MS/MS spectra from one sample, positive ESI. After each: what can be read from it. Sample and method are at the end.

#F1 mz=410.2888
above 30% of base peak: 111.043 [C6H7O2+] 279.195 [C17H27O3+] 392.280 [C23H38NO4+]
5-30%: 83.048 [C5H7O+] 86.096 [C5H12N+] 107.085 [C8H11+] 121.064 [C8H9O+] 132.101 [C6H14NO2+] 153.090 [C9H13O2+] 219.174 [C15H23O+] 233.190 [C16H25O+] 251.201 [C16H27O2+] 280.199 393.284
below 5%: 93.069 [C7H9+] 163.147 [C12H19+]
What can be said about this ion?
Ion formula probably C23H40NO5+. RT 730 s.

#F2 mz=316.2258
above 30% of base peak: 173.082 [C11H11NO+•] 316.226 [C20H30NO2+ precursor]
5-30%: 174.086 176.070 [C10H10NO2+] 186.090 [C12H12NO+] 200.106 [C13H14NO+]
below 5%: 130.064 [C9H8N+] 144.080 [C10H10N+] 146.059 [C9H8NO+] 158.059 [C10H8NO+] 172.075 [C11H10NO+] 187.097 314.210
What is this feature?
C20H30NO2+; most likely C20H29NO2 as [M+H]+. No structure assigned. Class: Quinolines and derivatives. RT 738 s.
Chance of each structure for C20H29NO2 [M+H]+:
  2-decyl-1-hydroxy-3-methylquinolin-4-one, CCCCCCCCCCc1c(C)c(=O)c2ccccc2n1O (0.13)
  3-decyl-1-hydroxy-2-methylquinolin-4-one, CCCCCCCCCCc1c(C)n(O)c2ccccc2c1=O (0.07)
  1-methoxy-3-methyl-2-nonylquinolin-4-one, CCCCCCCCCc1c(C)c(=O)c2ccccc2n1OC (0.06)
  something else (0.74)

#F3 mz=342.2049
above 30% of base peak: 300.195 [C19H26NO2+] 342.206 [C21H28NO3+ precursor]
5-30%: 172.075 [C11H10NO+] 173.082 198.090 [C13H12NO+] 301.198
below 5%: 130.064 144.080 158.059 160.075 174.089 176.070 [C10H10NO2+] 184.075 186.091 199.096 202.086 212.106 216.101
What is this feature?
The ion is C21H28NO3+. Class: Quinolines and derivatives. RT 758 s.

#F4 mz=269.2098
above 30% of base peak: 125.059 [C7H9O2+]
5-30%: 79.053 [C6H7+] 81.069 [C6H9+] 97.064 [C6H9O+] 113.059 [C6H9O2+] 126.062 251.200 [C16H27O2+]
below 5%: 95.085 [C7H11+] 107.085 167.107 173.082 267.233
Which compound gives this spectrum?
The ion is C16H29O3+. RT 771 s.

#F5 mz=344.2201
above 30% of base peak: 302.211 [C19H28NO2+] 344.221 [C21H30NO3+ precursor]
5-30%: 173.082 [C11H11NO+•] 176.070 [C10H10NO2+] 303.214
below 5%: 130.065 158.059 172.075 174.086 186.090 [C12H12NO+] 187.097 200.107 [C13H14NO+] 284.201 300.195 301.198 304.218 342.207
Identity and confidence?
C21H30NO3+; most likely C21H29NO3 as [M+H]+. No structure assigned. Class: Quinolines and derivatives. RT 788 s.
Chance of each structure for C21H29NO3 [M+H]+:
  CCCCCCCCCc1c(C)c(=O)c2ccccc2n1OC(C)=O (0.33)
  (2-nonyl-4-oxoquinolin-1-yl)methyl acetate, CCCCCCCCCc1cc(=O)c2ccccc2n1COC(C)=O (0.07)
  CC(=O)OCCCCCCCCCc1cc(=O)c2ccccc2n1C (in silico) (0.03)
  something else (0.57)

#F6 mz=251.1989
above 30% of base peak: 121.064 [C8H9O+] 135.080 [C9H11O+] 139.074 [C8H11O2+] 251.200 [C16H27O2+ precursor]
5-30%: 73.028 [C3H5O2+] 79.053 [C6H7+] 81.069 [C6H9+] 91.053 [C7H7+] 93.069 [C7H9+] 95.048 [C6H7O+] 95.085 [C7H11+] 105.069 [C8H9+] 107.048 [C7H7O+] 109.064 [C7H9O+] 122.068 125.059 [C7H9O2+] 136.084 233.190 [C16H25O+]
What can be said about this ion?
The ion is C16H27O2+. RT 813 s.

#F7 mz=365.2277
above 30% of base peak: 333.203 [C18H30NaO4+] 365.229 [C19H34NaO5+ precursor]
5-30%: 334.206
below 5%: 300.196
What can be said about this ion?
C19H34NaO5+; most likely C19H34O5 as [M+Na]+. No structure assigned. RT 815 s.

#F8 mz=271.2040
above 30% of base peak: 105.033 [C7H5O+]
5-30%: 77.037 [C6H5+] 95.084 [C7H11+] 106.037 137.131 [C10H17+] 159.067 271.204 [C19H27O+ precursor]
below 5%: 173.082
Identity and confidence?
The ion is C19H27O+. Another ion of the same compound would help confirm this. RT 815 s.

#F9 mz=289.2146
above 30% of base peak: 105.032 [C7H5O+]
5-30%: 77.038 [C6H5+] 81.069 [C6H9+] 95.085 [C7H11+] 106.036 135.079 [C9H11O+] 137.132 [C10H17+] 271.205 [C19H27O+]
below 5%: 67.053 91.053 105.069 117.069 129.069 136.082 272.208
Annotation?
C19H29O2+; most likely C19H28O2 as [M+H]+. No structure assigned. RT 816 s.
Chance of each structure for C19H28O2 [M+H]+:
  2-methyl-1-phenyldodecane-1,3-dione, CCCCCCCCCC(=O)C(C)C(=O)c1ccccc1 (0.10)
  something else (0.90)

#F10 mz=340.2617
above 30% of base peak: 173.083 [C11H11NO+•] 340.262 [C23H34NO+ precursor]
5-30%: 174.088 186.090 [C12H12NO+]
below 5%: 144.079 [C10H10N+] 172.073 [C11H10NO+] 184.075 [C12H10NO+] 185.080 187.096 198.090 [C13H12NO+] 199.096 200.107 [C13H14NO+] 212.106 300.194
Annotation?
C23H34NO+; most likely C23H33NO as [M+H]+. No structure assigned. Class: Quinolines and derivatives. RT 857 s.
Chance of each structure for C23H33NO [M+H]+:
  1-methyl-2-[(Z)-tridec-3-enyl]quinolin-4-one, CCCCCCCCCC=CCCc1cc(=O)c2ccccc2n1C (0.30)
  CCCCCCCCCCC=CCc1[nH]c2ccccc2c(=O)c1C (in silico) (0.06)
  1-methyl-8-[(E)-tridec-2-enyl]quinolin-4-one, CCCCCCCCCCC=CCc1cccc2c(=O)ccn(C)c12 (0.05)
  something else (0.59)

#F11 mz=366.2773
above 30% of base peak: 366.279 [C25H36NO+ precursor]
5-30%: 173.083 [C11H11NO+•] 186.090 [C12H12NO+] 187.097
below 5%: 174.086 200.106 [C13H14NO+] 228.138 [C15H18NO+] 242.152 [C16H20NO+] 256.170 284.199 [C19H26NO+]
Identity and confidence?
C25H36NO+; most likely C25H35NO as [M+H]+. No structure assigned. Class: Quinolines and derivatives. RT 864 s.
Chance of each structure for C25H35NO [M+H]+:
  1-methyl-2-[(6Z,9Z)-pentadeca-6,9-dienyl]quinolin-4-one, CCCCCC=CCC=CCCCCCc1cc(=O)c2ccccc2n1C (0.49)
  something else (0.51)

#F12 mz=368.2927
above 30% of base peak: 368.294 [C25H38NO+ precursor]
5-30%: 173.084 [C11H11NO+•] 186.090 [C12H12NO+]
below 5%: 200.106 [C13H14NO+]
Identity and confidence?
C25H38NO+; most likely C25H37NO as [M+H]+. No structure assigned. Class: Quinolines and derivatives. RT 914 s.
Chance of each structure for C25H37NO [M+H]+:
  CCCCCCC=CCCCCCCCc1cc(=O)c2ccccc2n1C (in silico) (0.13)
  something else (0.87)

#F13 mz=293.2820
above 30% of base peak: 293.283 [C20H37O+ precursor]
5-30%: 81.069 [C6H9+] 93.069 [C7H9+] 95.084 [C7H11+] 97.064 [C6H9O+] 107.085 [C8H11+] 195.174 [C13H23O+]
below 5%: 109.100 [C8H13+] 111.079 [C7H11O+]
What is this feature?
The ion is C20H37O+. RT 1103 s.

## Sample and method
Organism or sample type: Burkholderia
Instrument: impact
Preparation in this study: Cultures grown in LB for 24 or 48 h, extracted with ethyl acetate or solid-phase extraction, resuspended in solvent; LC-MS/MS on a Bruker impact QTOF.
Sample metadata: medium: LB; strain: Burkholderia thailandensis E264; time: 48 h; extract: ethyl acetate
Study: Burkholderia trimethoprim LB
Tags: Burkholderia, Trimethoprim
